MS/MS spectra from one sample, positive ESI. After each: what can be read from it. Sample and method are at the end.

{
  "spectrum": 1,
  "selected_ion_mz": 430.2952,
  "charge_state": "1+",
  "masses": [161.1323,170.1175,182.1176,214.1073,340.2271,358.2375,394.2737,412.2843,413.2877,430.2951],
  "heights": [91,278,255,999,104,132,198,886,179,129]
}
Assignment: [M+H]+ of C26H39NO4; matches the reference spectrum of CCC(C)c1c(O)c(C(=O)C2C3C(C)CC(C)CC3C=CC2C2(C)OC2C)c(O)n1C. tR 311 s.

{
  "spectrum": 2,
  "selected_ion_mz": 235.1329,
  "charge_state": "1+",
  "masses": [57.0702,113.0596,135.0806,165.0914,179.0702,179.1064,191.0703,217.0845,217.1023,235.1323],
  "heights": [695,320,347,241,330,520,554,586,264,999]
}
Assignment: Likely formula C14H18O3 ([M+H]+, ion C14H19O3+). Confidence 0.94. tR 311 s.
Possible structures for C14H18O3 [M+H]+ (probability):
- 26% Stiripentol, CC(C)(C)C(O)C=Cc1ccc2c(c1)OCO2
- 74% other

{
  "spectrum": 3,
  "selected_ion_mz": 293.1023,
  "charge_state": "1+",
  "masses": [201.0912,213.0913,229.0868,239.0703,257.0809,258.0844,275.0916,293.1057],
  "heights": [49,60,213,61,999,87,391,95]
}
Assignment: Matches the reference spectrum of Altenuene. Formula C15H16O6, ion [M+H]+, structure COc1cc(O)c2c(c1)C1=CC(O)C(O)CC1(C)OC2=O. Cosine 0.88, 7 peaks. tR 317 s.

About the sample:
Acquired on: Q Exactive
Sample metadata: extract: ethyl acetate; run type: standard; method: C18 reverse phase, positive ESI, Q Exactive
Project: Chemical and Genetic Fungal Diversity
Tags: LCMS, ALTERNARIA
Accession: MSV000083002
